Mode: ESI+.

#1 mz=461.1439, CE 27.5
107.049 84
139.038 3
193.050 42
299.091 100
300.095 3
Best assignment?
Likely formula C23H24O10 ([M+H]+, ion C23H25O10+). Confidence 0.99.
Annotated peaks: 107.049 C7H7O+; 193.050 C10H9O4+; 299.091 C17H15O5+ (loss of C6H10O5)
Structure candidates for C23H24O10 [M+H]+, most likely first: O=C1C=C(c2ccc(O)cc2OC2OC(CO)C(O)C(O)C2O)C(Cc2ccc(O)cc2)O1 5%; O=c1cc(CCc2ccc(O)cc2)oc2c(OC3OC(CO)C(O)C(O)C3O)ccc(O)c12 (in silico) 5%; O=c1cc(CCc2ccc(O)cc2)oc2cc(OC3OC(CO)C(O)C(O)C3O)cc(O)c12 3%; not listed 87%

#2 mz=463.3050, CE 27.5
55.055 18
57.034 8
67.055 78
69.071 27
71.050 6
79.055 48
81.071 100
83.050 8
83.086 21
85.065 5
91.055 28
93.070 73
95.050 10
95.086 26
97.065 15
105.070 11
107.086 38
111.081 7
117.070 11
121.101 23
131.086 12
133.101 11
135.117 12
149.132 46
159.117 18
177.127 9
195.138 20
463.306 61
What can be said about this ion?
Ion formula C27H43O6+; adduct and structure open. Confidence 0.95.
Annotated peaks: 55.055 C4H7+; 57.034 C3H5O+; 67.055 C5H7+; 69.071 C5H9+; 71.050 C4H7O+; 79.055 C6H7+; 81.071 C6H9+; 83.050 C5H7O+; 83.086 C6H11+; 85.065 C5H9O+; 91.055 C7H7+; 93.070 C7H9+; 95.050 C6H7O+; 95.086 C7H11+; 97.065 C6H9O+; 105.070 C8H9+; 107.086 C8H11+; 111.081 C7H11O+; 117.070 C9H9+; 121.101 C9H13+; 131.086 C10H11+; 133.101 C10H13+; 135.117 C10H15+; 149.132 C11H17+; 159.117 C12H15+; 177.127 C12H17O+; 195.138 C12H19O2+; 463.306 precursor

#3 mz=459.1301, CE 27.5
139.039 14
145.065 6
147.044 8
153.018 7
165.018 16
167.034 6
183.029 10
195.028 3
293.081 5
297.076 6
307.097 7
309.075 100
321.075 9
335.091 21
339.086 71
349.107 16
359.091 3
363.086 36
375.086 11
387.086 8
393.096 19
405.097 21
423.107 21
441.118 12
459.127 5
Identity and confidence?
Likely formula C23H22O10 ([M+H]+, ion C23H23O10+). Confidence 0.93.
Annotated peaks: 139.039 C7H7O3+; 145.065 C10H9O+; 147.044 C9H7O2+; 153.018 C7H5O4+; 165.018 C8H5O4+; 167.034 C8H7O4+; 183.029 C8H7O5+; 293.081 C18H13O4+ (loss of C5H10O6); 297.076 C17H13O5+ (loss of C6H10O5); 307.097 C19H15O4+ (loss of C4H8O6); 309.075 C18H13O5+ (loss of C5H10O5); 321.075 C19H13O5+ (loss of C4H10O5); 335.091 C20H15O5+ (loss of C3H8O5); 339.086 C19H15O6+ (loss of C4H8O4); 349.107 C21H17O5+ (loss of C2H6O5); 363.086 C21H15O6+ (loss of C2H8O4); 375.086 C22H15O6+ (loss of CH8O4); 387.086 C23H15O6+ (loss of H8O4); 393.096 C22H17O7+ (loss of CH6O3); 405.097 C23H17O7+ (loss of 3 H2O); 423.107 C23H19O8+ (loss of 2 H2O); 441.118 C23H21O9+ (loss of H2O); 459.127 precursor

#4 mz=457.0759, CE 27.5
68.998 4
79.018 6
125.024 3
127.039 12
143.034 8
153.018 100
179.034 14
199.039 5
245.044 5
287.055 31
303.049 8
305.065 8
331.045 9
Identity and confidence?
Likely formula C22H16O11 ([M+H]+, ion C22H17O11+). Confidence 0.93.
Annotated peaks: 68.998 C3HO2+; 79.018 C5H3O+; 127.039 C6H7O3+; 143.034 C6H7O4+; 153.018 C7H5O4+; 179.034 C9H7O4+; 199.039 C12H7O3+; 245.044 C13H9O5+; 287.055 C15H11O6+ (loss of C7H6O5); 303.049 C15H11O7+ (loss of C7H6O4); 305.065 C15H13O7+ (loss of C7H4O4); 331.045 C16H11O8+ (loss of C6H6O3)

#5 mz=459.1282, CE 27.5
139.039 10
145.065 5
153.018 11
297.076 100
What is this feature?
Likely formula C23H22O10 ([M+H]+, ion C23H23O10+). Confidence 0.88.
Annotated peaks: 139.039 C7H7O3+; 145.065 C10H9O+; 153.018 C7H5O4+; 297.076 C17H13O5+ (loss of C6H10O5)

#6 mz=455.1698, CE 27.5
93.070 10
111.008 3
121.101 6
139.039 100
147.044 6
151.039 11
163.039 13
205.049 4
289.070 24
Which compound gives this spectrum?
Tentative composition C25H27O8+. Confidence 0.76.
Annotated peaks: 93.070 C7H9+; 121.101 C9H13+; 139.039 C7H7O3+; 147.044 C9H7O2+; 151.039 C8H7O3+; 163.039 C9H7O3+; 205.049 C11H9O4+; 289.070 C15H13O6+ (loss of C10H14O2)

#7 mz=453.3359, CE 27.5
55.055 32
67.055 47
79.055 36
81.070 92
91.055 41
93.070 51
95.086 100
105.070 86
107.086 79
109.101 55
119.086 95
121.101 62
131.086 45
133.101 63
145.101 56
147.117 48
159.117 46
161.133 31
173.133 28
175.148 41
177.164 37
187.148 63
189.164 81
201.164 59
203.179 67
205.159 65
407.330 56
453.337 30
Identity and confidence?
Ion formula C30H45O3+; adduct and structure open. Class: Prenol lipids. Confidence 1.00.
Annotated peaks: 55.055 C4H7+; 67.055 C5H7+; 79.055 C6H7+; 81.070 C6H9+; 91.055 C7H7+; 93.070 C7H9+; 95.086 C7H11+; 105.070 C8H9+; 107.086 C8H11+; 109.101 C8H13+; 119.086 C9H11+; 121.101 C9H13+; 131.086 C10H11+; 133.101 C10H13+; 145.101 C11H13+; 147.117 C11H15+; 159.117 C12H15+; 161.133 C12H17+; 173.133 C13H17+; 175.148 C13H19+; 177.164 C13H21+; 187.148 C14H19+; 189.164 C14H21+; 201.164 C15H21+; 203.179 C15H23+; 205.159 C14H21O+; 407.330 C29H43O+ (loss of CH2O2); 453.337 precursor

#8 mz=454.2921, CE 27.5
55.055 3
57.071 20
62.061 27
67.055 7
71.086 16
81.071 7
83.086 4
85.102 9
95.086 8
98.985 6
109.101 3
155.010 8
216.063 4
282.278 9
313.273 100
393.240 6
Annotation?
Lipid: LPE 16:0 (C21H44NO7P, [M+H]+).
Annotated peaks: 57.071 C4H9+; 62.061 C2H8NO+; 67.055 C5H7+; 71.086 C5H11+; 81.071 C6H9+; 83.086 C6H11+; 85.102 C6H13+; 95.086 C7H11+; 98.985 H4O4P+; 155.010 C3H8O5P+; 282.278 C18H36NO+ (loss of C3H9O6P); 313.273 C19H37O3+ (loss of C2H8NO4P); 393.240 C19H38O6P+ (loss of C2H7NO)

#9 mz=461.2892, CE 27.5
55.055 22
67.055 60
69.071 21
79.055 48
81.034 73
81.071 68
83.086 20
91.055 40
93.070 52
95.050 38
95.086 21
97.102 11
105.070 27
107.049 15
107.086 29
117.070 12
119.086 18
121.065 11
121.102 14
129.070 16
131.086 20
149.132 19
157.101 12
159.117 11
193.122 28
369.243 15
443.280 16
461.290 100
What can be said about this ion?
Ion formula C27H41O6+; adduct and structure open. Confidence 0.97.
Annotated peaks: 55.055 C4H7+; 67.055 C5H7+; 69.071 C5H9+; 79.055 C6H7+; 81.034 C5H5O+; 81.071 C6H9+; 83.086 C6H11+; 91.055 C7H7+; 93.070 C7H9+; 95.050 C6H7O+; 95.086 C7H11+; 97.102 C7H13+; 105.070 C8H9+; 107.049 C7H7O+; 107.086 C8H11+; 117.070 C9H9+; 119.086 C9H11+; 121.065 C8H9O+; 121.102 C9H13+; 129.070 C10H9+; 131.086 C10H11+; 149.132 C11H17+; 157.101 C12H13+; 159.117 C12H15+; 193.122 C12H17O2+; 369.243 C24H33O3+ (loss of C3H8O3); 443.280 C27H39O5+ (loss of H2O); 461.290 precursor

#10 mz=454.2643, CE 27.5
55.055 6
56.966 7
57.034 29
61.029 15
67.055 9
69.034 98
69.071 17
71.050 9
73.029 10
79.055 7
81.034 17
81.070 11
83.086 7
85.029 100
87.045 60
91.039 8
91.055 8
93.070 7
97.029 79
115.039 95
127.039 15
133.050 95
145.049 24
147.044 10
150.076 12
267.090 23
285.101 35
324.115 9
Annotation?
Likely formula C20H36O10 ([M+NH4]+, ion C20H40NO10+). Class: Fatty Acyls. Confidence 0.95.
Annotated peaks: 55.055 C4H7+; 57.034 C3H5O+; 61.029 C2H5O2+; 67.055 C5H7+; 69.034 C4H5O+; 69.071 C5H9+; 71.050 C4H7O+; 73.029 C3H5O2+; 79.055 C6H7+; 81.034 C5H5O+; 81.070 C6H9+; 83.086 C6H11+; 85.029 C4H5O2+; 87.045 C4H7O2+; 91.039 C3H7O3+; 91.055 C7H7+; 93.070 C7H9+; 97.029 C5H5O2+; 115.039 C5H7O3+; 127.039 C6H7O3+; 133.050 C5H9O4+; 145.049 C6H9O4+; 147.044 C9H7O2+; 150.076 C5H12NO4+

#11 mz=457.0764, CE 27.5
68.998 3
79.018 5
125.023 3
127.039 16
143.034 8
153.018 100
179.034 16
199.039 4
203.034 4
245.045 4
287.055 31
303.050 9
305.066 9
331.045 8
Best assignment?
Ion formula C22H17O11+; adduct and structure open. Confidence 0.99.
Annotated peaks: 79.018 C5H3O+; 127.039 C6H7O3+; 143.034 C6H7O4+; 153.018 C7H5O4+; 179.034 C9H7O4+; 199.039 C12H7O3+; 203.034 C11H7O4+; 287.055 C15H11O6+ (loss of C7H6O5); 303.050 C15H11O7+ (loss of C7H6O4); 305.066 C15H13O7+ (loss of C7H4O4); 331.045 C16H11O8+ (loss of C6H6O3)

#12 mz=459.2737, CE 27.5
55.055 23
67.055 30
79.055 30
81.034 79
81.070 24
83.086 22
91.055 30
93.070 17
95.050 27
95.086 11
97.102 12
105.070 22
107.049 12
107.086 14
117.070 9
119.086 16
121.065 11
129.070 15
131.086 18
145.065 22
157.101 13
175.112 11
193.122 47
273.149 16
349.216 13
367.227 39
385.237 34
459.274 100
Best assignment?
Ion formula C27H39O6+; adduct and structure open. Confidence 0.96.
Annotated peaks: 55.055 C4H7+; 67.055 C5H7+; 79.055 C6H7+; 81.034 C5H5O+; 81.070 C6H9+; 83.086 C6H11+; 91.055 C7H7+; 93.070 C7H9+; 95.050 C6H7O+; 95.086 C7H11+; 97.102 C7H13+; 105.070 C8H9+; 107.049 C7H7O+; 107.086 C8H11+; 117.070 C9H9+; 119.086 C9H11+; 121.065 C8H9O+; 129.070 C10H9+; 131.086 C10H11+; 145.065 C10H9O+; 157.101 C12H13+; 175.112 C12H15O+; 193.122 C12H17O2+; 273.149 C17H21O3+ (loss of C10H18O3); 349.216 C24H29O2+ (loss of C3H10O4); 367.227 C24H31O3+ (loss of C3H8O3); 385.237 C24H33O4+ (loss of C3H6O2); 459.274 precursor

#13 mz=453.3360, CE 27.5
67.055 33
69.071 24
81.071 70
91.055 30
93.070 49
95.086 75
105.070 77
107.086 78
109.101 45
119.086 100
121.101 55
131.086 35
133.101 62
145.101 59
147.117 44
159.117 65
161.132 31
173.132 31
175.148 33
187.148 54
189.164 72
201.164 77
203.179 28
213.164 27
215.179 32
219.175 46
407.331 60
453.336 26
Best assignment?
Ion formula C30H45O3+; adduct and structure open. Class: Prenol lipids. Confidence 1.00.
Annotated peaks: 67.055 C5H7+; 69.071 C5H9+; 81.071 C6H9+; 91.055 C7H7+; 93.070 C7H9+; 95.086 C7H11+; 105.070 C8H9+; 107.086 C8H11+; 109.101 C8H13+; 119.086 C9H11+; 121.101 C9H13+; 131.086 C10H11+; 133.101 C10H13+; 145.101 C11H13+; 147.117 C11H15+; 159.117 C12H15+; 161.132 C12H17+; 173.132 C13H17+; 175.148 C13H19+; 187.148 C14H19+; 189.164 C14H21+; 201.164 C15H21+; 203.179 C15H23+; 213.164 C16H21+; 215.179 C16H23+; 219.175 C15H23O+; 407.331 C29H43O+ (loss of CH2O2); 453.336 precursor

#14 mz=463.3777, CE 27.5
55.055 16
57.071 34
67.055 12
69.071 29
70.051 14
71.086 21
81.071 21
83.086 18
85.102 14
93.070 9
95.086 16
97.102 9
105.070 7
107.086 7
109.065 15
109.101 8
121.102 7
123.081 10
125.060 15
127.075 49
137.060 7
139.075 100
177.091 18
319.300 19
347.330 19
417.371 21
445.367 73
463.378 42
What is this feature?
Ion formula C29H51O4+; adduct and structure open. Confidence 0.98.
Annotated peaks: 55.055 C4H7+; 57.071 C4H9+; 67.055 C5H7+; 69.071 C5H9+; 71.086 C5H11+; 81.071 C6H9+; 83.086 C6H11+; 85.102 C6H13+; 93.070 C7H9+; 95.086 C7H11+; 97.102 C7H13+; 105.070 C8H9+; 107.086 C8H11+; 109.065 C7H9O+; 109.101 C8H13+; 121.102 C9H13+; 123.081 C8H11O+; 125.060 C7H9O2+; 127.075 C7H11O2+; 137.060 C8H9O2+; 139.075 C8H11O2+; 177.091 C11H13O2+; 319.300 C22H39O+ (loss of C7H12O3); 347.330 C24H43O+ (loss of C5H8O3); 445.367 C29H49O3+ (loss of H2O); 463.378 precursor
Structure candidates for C29H50O4 [M+H]+, most likely first: CC1=C(C)C(=O)C2(CCC(C)(O)CCCC(C)CCCC(C)CCCC(C)C)OC2(C)C1=O 13%; Alpha-Tocospiro A, CC(=O)C1(O)C(C)=C(C)C(=O)C12CCC(C)(CCCC(C)CCCC(C)CCCC(C)C)O2 13%; CC1=C(CCC(C)(O)CCCC(C)CCCC(C)CCCC(C)C)C(=O)C2(C)OC2(C)C1=O 10%; CC1=C2CCC(C)(CCCC(C)CCCC(C)CCCC(C)C)OC23OC3(C)C(C)(O)C1=O 8%; CC1=C(C)C(=O)C2(C)OC(C)(CCCC(C)CCCC(C)CCCC(C)C)CCC2(O)C1=O 7%; not listed 49%

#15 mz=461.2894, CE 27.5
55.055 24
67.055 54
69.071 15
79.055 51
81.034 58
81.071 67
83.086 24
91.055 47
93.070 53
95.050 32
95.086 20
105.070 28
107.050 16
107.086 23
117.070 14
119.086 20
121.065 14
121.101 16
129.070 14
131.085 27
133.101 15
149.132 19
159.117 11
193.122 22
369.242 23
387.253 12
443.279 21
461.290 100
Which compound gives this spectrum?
Ion formula C27H41O6+; adduct and structure open. Confidence 0.97.
Annotated peaks: 55.055 C4H7+; 67.055 C5H7+; 69.071 C5H9+; 79.055 C6H7+; 81.034 C5H5O+; 81.071 C6H9+; 83.086 C6H11+; 91.055 C7H7+; 93.070 C7H9+; 95.050 C6H7O+; 95.086 C7H11+; 105.070 C8H9+; 107.050 C7H7O+; 107.086 C8H11+; 117.070 C9H9+; 119.086 C9H11+; 121.065 C8H9O+; 121.101 C9H13+; 129.070 C10H9+; 131.085 C10H11+; 133.101 C10H13+; 149.132 C11H17+; 159.117 C12H15+; 193.122 C12H17O2+; 369.242 C24H33O3+ (loss of C3H8O3); 387.253 C24H35O4+ (loss of C3H6O2); 443.279 C27H39O5+ (loss of H2O); 461.290 precursor

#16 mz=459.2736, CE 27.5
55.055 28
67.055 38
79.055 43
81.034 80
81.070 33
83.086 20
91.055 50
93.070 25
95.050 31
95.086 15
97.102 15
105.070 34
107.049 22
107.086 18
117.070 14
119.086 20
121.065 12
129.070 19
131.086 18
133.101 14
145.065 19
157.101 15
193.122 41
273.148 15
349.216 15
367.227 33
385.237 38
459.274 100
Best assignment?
Ion formula C27H39O6+; adduct and structure open. Confidence 0.94.
Annotated peaks: 55.055 C4H7+; 67.055 C5H7+; 79.055 C6H7+; 81.034 C5H5O+; 81.070 C6H9+; 83.086 C6H11+; 91.055 C7H7+; 93.070 C7H9+; 95.050 C6H7O+; 95.086 C7H11+; 97.102 C7H13+; 105.070 C8H9+; 107.049 C7H7O+; 107.086 C8H11+; 117.070 C9H9+; 119.086 C9H11+; 121.065 C8H9O+; 129.070 C10H9+; 131.086 C10H11+; 133.101 C10H13+; 145.065 C10H9O+; 157.101 C12H13+; 193.122 C12H17O2+; 273.148 C17H21O3+ (loss of C10H18O3); 349.216 C24H29O2+ (loss of C3H10O4); 367.227 C24H31O3+ (loss of C3H8O3); 385.237 C24H33O4+ (loss of C3H6O2); 459.274 precursor

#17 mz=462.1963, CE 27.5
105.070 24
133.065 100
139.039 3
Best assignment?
Likely formula C20H28O11 ([M+NH4]+, ion C20H32NO11+). Class: Fatty Acyls. Confidence 1.00.
Annotated peaks: 105.070 C8H9+; 133.065 C9H9O+
Structure candidates for C20H28O11 [M+NH4]+, most likely first: Oc1ccc(C=CCOC2OC(COC3OCC(O)C(O)C3O)C(O)C(O)C2O)cc1 13%; OCC1(O)COC(OCC2OC(OCC=Cc3ccc(O)cc3)C(O)C(O)C2O)C1O (in silico) 3%; not listed 84%

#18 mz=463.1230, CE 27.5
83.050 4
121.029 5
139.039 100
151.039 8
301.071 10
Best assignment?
Ion formula C22H23O11+; adduct and structure open. Class: Flavonoids. Confidence 0.95.
Annotated peaks: 83.050 C5H7O+; 121.029 C7H5O2+; 139.039 C7H7O3+; 151.039 C8H7O3+; 301.071 C16H13O6+ (loss of C6H10O5)

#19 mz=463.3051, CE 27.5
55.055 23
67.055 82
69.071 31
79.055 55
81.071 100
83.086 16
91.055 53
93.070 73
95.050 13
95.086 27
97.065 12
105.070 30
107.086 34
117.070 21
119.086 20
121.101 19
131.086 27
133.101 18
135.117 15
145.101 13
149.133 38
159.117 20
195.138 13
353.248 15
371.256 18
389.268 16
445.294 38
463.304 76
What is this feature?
Ion formula C27H43O6+; adduct and structure open. Confidence 0.95.
Annotated peaks: 55.055 C4H7+; 67.055 C5H7+; 69.071 C5H9+; 79.055 C6H7+; 81.071 C6H9+; 83.086 C6H11+; 91.055 C7H7+; 93.070 C7H9+; 95.050 C6H7O+; 95.086 C7H11+; 97.065 C6H9O+; 105.070 C8H9+; 107.086 C8H11+; 117.070 C9H9+; 119.086 C9H11+; 121.101 C9H13+; 131.086 C10H11+; 133.101 C10H13+; 135.117 C10H15+; 145.101 C11H13+; 149.133 C11H17+; 159.117 C12H15+; 195.138 C12H19O2+; 353.248 C24H33O2+ (loss of C3H10O4); 389.268 C24H37O4+ (loss of C3H6O2); 445.294 C27H41O5+ (loss of H2O); 463.304 precursor

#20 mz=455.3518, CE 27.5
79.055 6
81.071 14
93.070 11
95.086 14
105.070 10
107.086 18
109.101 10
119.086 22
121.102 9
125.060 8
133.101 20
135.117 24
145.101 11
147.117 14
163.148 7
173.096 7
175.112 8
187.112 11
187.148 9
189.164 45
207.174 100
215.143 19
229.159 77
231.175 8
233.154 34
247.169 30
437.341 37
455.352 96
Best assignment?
Ion formula C30H47O3+; adduct and structure open. Class: Prenol lipids. Confidence 1.00.
Annotated peaks: 79.055 C6H7+; 81.071 C6H9+; 93.070 C7H9+; 95.086 C7H11+; 105.070 C8H9+; 107.086 C8H11+; 109.101 C8H13+; 119.086 C9H11+; 121.102 C9H13+; 125.060 C7H9O2+; 133.101 C10H13+; 135.117 C10H15+; 145.101 C11H13+; 147.117 C11H15+; 163.148 C12H19+; 173.096 C12H13O+; 175.112 C12H15O+; 187.112 C13H15O+; 187.148 C14H19+; 189.164 C14H21+; 207.174 C14H23O+; 215.143 C15H19O+; 229.159 C16H21O+; 231.175 C16H23O+; 233.154 C15H21O2+; 247.169 C16H23O2+; 437.341 C30H45O2+ (loss of H2O); 455.352 precursor

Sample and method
Organism listed for the study: Morella rubra
Acquired on: Q Exactive
Data set: Reference metabolome of Morella rubra, several tissues, redundant spectra removed
